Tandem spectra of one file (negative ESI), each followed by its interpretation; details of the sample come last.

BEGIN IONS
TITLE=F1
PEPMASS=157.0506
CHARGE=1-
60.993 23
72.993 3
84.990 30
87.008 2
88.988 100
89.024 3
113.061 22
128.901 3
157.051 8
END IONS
Likely formula C7H10O4 ([M-H]-, ion C7H9O4-). Retention time: 6.9 min. Energy setting: 40.
Annotated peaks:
m/z 60.993 CHO3-
m/z 88.988 C2HO4-
m/z 113.061 C6H9O2-
m/z 157.051 C7H9O4- (precursor)

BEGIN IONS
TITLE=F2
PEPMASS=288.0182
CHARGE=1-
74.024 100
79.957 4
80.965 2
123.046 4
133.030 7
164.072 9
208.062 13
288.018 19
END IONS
Likely formula C10H11NO7S ([M-H]-, ion C10H10NO7S-). Retention time: 6.9 min. Energy setting: 40.
Annotated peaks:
m/z 74.024 C2H4NO2-
m/z 133.030 C8H5O2-
m/z 164.072 C9H10NO2-
m/z 208.062 C10H10NO4-
m/z 288.018 C10H10NO7S- (precursor)
Possible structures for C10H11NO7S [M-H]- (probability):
O=C(O)CNC(=O)Cc1ccc(OS(=O)(=O)O)cc1 (in silico): 17%
other: 83%

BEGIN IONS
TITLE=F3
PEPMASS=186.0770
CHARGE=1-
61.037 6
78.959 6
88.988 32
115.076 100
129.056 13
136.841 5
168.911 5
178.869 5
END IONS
Likely formula C8H13NO4 ([M-H]-, ion C8H12NO4-). Retention time: 6.9 min. Energy setting: 40.
Annotated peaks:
m/z 88.988 C2HO4-
m/z 115.076 C6H11O2-
m/z 129.056 C6H9O3-

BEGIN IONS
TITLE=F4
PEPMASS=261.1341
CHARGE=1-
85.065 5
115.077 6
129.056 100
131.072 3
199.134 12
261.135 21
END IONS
Likely formula C12H22O6 ([M-H]-, ion C12H21O6-). Retention time: 6.9 min. Energy setting: 40.
Annotated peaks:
m/z 85.065 C5H9O-
m/z 115.077 C6H11O2-
m/z 129.056 C6H9O3-
m/z 199.134 C11H19O3-
m/z 261.135 C12H21O6- (precursor)
Possible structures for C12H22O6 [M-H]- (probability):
2,3-dihydroxy-2,3-bis(2-methylpropyl)butanedioic acid, CC(C)CC(O)(C(=O)O)C(O)(CC(C)C)C(=O)O: 11%
2,3-dibutyl-2,3-dihydroxybutanedioic acid, CCCCC(O)(C(=O)O)C(O)(CCCC)C(=O)O: 11%
2,3-di(butan-2-yl)-2,3-dihydroxybutanedioic acid, CCC(C)C(O)(C(=O)O)C(O)(C(=O)O)C(C)CC: 4%
other: 74%

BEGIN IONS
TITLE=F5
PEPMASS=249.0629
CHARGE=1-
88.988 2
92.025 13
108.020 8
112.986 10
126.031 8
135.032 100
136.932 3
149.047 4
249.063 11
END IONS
Likely formula C10H10N4O4 ([M-H]-, ion C10H9N4O4-). Retention time: 6.9 min. Energy setting: 40.
Annotated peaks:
m/z 92.025 C4H2N3-
m/z 108.020 C4H2N3O-
m/z 126.031 C4H4N3O2-
m/z 135.032 C5H3N4O-
m/z 149.047 C6H5N4O-
m/z 249.063 C10H9N4O4- (precursor)

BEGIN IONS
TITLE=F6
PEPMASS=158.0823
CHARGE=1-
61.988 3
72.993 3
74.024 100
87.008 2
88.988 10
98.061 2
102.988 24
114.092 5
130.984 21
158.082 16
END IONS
Likely formula C7H13NO3 ([M-H]-, ion C7H12NO3-). Retention time: 7.0 min. Energy setting: 40.
Annotated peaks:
m/z 74.024 C2H4NO2-
m/z 114.092 C6H12NO-
m/z 158.082 C7H12NO3- (precursor)
Possible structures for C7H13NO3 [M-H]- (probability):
Gly-C5:0, CCCCC(=O)NCC(=O)O: 17%
2-methylbutyrylglycine, CCC(C)C(=O)NCC(=O)O: 11%
Isovalerylglycine, CC(C)CC(=O)NCC(=O)O: 7%
other: 65%

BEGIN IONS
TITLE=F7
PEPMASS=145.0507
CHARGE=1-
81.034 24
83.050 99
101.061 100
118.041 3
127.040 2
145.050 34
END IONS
Composition C6H9O4-; not identified further. Class: Fatty Acyls. Retention time: 7.1 min. Energy setting: 40.
Annotated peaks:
m/z 81.034 C5H5O-
m/z 83.050 C5H7O-
m/z 101.061 C5H9O2-
m/z 145.050 C6H9O4- (precursor)

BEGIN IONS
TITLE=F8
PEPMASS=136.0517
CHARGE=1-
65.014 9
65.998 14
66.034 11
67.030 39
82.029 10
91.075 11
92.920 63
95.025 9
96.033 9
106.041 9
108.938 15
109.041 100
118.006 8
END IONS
Composition C6H6N3O-; not identified further. Retention time: 7.1 min. Energy setting: 40.
Annotated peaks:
m/z 65.014 C3HN2-
m/z 65.998 C3NO-
m/z 66.034 C4H4N-
m/z 67.030 C3H3N2-
m/z 82.029 C4H4NO-
m/z 95.025 C4H3N2O-
m/z 106.041 C5H4N3-
m/z 109.041 C5H5N2O-

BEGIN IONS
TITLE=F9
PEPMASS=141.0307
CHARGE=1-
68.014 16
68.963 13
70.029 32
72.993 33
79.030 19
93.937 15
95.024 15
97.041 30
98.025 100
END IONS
Composition C5H5N2O3-; not identified further. Retention time: 7.1 min. Energy setting: 40.
Annotated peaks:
m/z 68.014 C3H2NO-
m/z 70.029 C3H4NO-
m/z 72.993 C2HO3-
m/z 79.030 C4H3N2-
m/z 97.041 C4H5N2O-
m/z 98.025 C4H4NO2-

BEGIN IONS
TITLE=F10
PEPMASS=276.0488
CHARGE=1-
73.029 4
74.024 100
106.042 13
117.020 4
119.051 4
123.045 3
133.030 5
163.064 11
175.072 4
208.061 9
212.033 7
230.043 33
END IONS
Composition C11H11NNaO6-; not identified further. Another ion of the same compound would help confirm this. Retention time: 7.1 min. Energy setting: 40.
Annotated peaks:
m/z 74.024 C2H4NO2-
m/z 106.042 C7H6O-•
m/z 133.030 C8H5O2-
m/z 163.064 C9H9NO2-•
m/z 208.061 C10H10NO4-
m/z 212.033 C10H7NNaO3-
m/z 230.043 C10H9NNaO4-

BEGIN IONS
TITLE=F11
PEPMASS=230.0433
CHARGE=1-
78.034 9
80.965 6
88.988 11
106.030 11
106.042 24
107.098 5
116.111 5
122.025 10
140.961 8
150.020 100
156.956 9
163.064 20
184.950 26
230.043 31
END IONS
Composition C10H9NNaO4-; not identified further. Another ion of the same compound would help confirm this. Retention time: 7.1 min. Energy setting: 40.
Annotated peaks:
m/z 78.034 C5H4N-
m/z 88.988 C2HO4-
m/z 106.030 C6H4NO-
m/z 106.042 C7H6O-•
m/z 122.025 C6H4NO2-
m/z 150.020 C7H4NO3-
m/z 163.064 C9H9NO2-•
m/z 230.043 C10H9NNaO4- (precursor)

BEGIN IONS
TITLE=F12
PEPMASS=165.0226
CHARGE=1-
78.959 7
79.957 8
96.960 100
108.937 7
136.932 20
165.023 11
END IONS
Likely formula C5H10O4S ([M-H]-, ion C5H9O4S-). Class: Organic sulfuric acids and derivatives. Retention time: 7.1 min. Energy setting: 40.
Annotated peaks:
m/z 96.960 HO4S-
m/z 165.023 C5H9O4S- (precursor)
Possible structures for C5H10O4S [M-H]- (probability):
3-methylbut-3-enyl hydrogen sulfate, C=C(C)CCOS(=O)(=O)O (in silico): 8%
pent-3-enyl hydrogen sulfate, CC=CCCOS(=O)(=O)O (in silico): 5%
other: 87%

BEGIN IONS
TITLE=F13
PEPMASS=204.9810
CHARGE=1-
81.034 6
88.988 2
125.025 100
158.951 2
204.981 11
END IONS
Likely formula C6H6O6S ([M-H]-, ion C6H5O6S-). Retention time: 7.2 min. Energy setting: 40.
Annotated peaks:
m/z 81.034 C5H5O-
m/z 125.025 C6H5O3-
m/z 204.981 C6H5O6S- (precursor)

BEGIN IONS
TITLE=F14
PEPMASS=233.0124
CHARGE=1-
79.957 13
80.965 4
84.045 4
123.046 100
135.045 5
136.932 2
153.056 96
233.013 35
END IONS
Likely formula C8H10O6S ([M-H]-, ion C8H9O6S-). Retention time: 7.2 min. Energy setting: 40.
Annotated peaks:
m/z 123.046 C7H7O2-
m/z 135.045 C8H7O2-
m/z 153.056 C8H9O3-
m/z 233.013 C8H9O6S- (precursor)
Possible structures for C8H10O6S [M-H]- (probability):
Hydroxy Tyrosol 4-Sulfate, O=S(=O)(O)Oc1ccc(CCO)cc1O: 8%
Hydroxytyrosol 3'-sulfate, O=S(=O)(O)Oc1cc(CCO)ccc1O: 6%
other: 86%

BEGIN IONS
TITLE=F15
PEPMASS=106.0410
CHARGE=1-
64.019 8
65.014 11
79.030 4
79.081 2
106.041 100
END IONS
Likely formula C5H5N3 ([M-H]-, ion C5H4N3-). Retention time: 7.2 min. Energy setting: 40.
Annotated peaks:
m/z 64.019 C4H2N-
m/z 65.014 C3HN2-
m/z 79.030 C4H3N2-
m/z 106.041 C5H4N3- (precursor)

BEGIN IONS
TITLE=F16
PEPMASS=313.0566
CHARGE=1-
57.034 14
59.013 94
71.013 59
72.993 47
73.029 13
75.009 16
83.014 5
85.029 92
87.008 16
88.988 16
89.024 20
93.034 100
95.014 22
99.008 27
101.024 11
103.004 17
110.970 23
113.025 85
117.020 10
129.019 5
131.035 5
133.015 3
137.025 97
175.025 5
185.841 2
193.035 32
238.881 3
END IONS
Likely formula C13H14O9 ([M-H]-, ion C13H13O9-). Retention time: 7.2 min. Energy setting: 40.
Annotated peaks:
m/z 57.034 C3H5O-
m/z 59.013 C2H3O2-
m/z 71.013 C3H3O2-
m/z 72.993 C2HO3-
m/z 73.029 C3H5O2-
m/z 75.009 C2H3O3-
m/z 83.014 C4H3O2-
m/z 85.029 C4H5O2-
m/z 87.008 C3H3O3-
m/z 88.988 C2HO4-
m/z 89.024 C3H5O3-
m/z 93.034 C6H5O-
m/z 95.014 C5H3O2-
m/z 99.008 C4H3O3-
m/z 101.024 C4H5O3-
m/z 103.004 C3H3O4-
m/z 113.025 C5H5O3-
m/z 117.020 C4H5O4-
m/z 129.019 C5H5O4-
m/z 131.035 C5H7O4-
m/z 137.025 C7H5O3-
m/z 175.025 C6H7O6-
m/z 193.035 C6H9O7-
Possible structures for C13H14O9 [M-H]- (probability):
O=C(OC1OC(C(=O)O)C(O)C(O)C1O)c1ccc(O)cc1: 10%
1-Salicylate glucuronide, O=C(O)c1ccccc1OC1OC(C(=O)O)C(O)C(O)C1O: 5%
Salicylacyl glucuronide, O=C(OC1OC(C(=O)O)C(O)C(O)C1O)c1ccccc1O: 3%
other: 82%

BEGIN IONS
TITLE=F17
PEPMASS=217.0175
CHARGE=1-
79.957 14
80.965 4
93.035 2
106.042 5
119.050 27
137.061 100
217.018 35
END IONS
Likely formula C8H10O5S ([M-H]-, ion C8H9O5S-). Retention time: 7.3 min. Energy setting: 40.
Annotated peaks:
m/z 119.050 C8H7O-
m/z 137.061 C8H9O2-
m/z 217.018 C8H9O5S- (precursor)
Possible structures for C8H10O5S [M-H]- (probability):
Tyrosol 4-sulfate, O=S(=O)(O)Oc1ccc(CCO)cc1: 44%
other: 56%

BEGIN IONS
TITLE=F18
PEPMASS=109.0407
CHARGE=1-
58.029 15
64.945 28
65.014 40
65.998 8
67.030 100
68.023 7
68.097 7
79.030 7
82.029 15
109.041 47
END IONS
Likely formula C5H6N2O ([M-H]-, ion C5H5N2O-). Retention time: 7.3 min. Energy setting: 40.
Annotated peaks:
m/z 65.014 C3HN2-
m/z 65.998 C3NO-
m/z 67.030 C3H3N2-
m/z 79.030 C4H3N2-
m/z 82.029 C4H4NO-
m/z 109.041 C5H5N2O- (precursor)
Possible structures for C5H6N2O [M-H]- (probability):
N-[(Z)-2-cyanoethenyl]acetamide, CC(=O)NC=CC#N: 48%
N-(1-cyanoethenyl)acetamide, C=C(C#N)NC(C)=O: 8%
1-acetylaziridine-2-carbonitrile, CC(=O)N1CC1C#N: 4%
2-(2,5-dihydro-1,2-oxazol-3-yl)acetonitrile, N#CCC1=CCON1: 3%
other: 37%

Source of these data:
Organism or sample type: Canis lupus familiaris
MS platform: Thermo Q Exactive Orbitrap
Preparation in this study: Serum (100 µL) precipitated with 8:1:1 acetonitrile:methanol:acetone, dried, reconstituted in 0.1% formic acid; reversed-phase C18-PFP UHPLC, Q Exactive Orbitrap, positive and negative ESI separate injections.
Material: serum
Run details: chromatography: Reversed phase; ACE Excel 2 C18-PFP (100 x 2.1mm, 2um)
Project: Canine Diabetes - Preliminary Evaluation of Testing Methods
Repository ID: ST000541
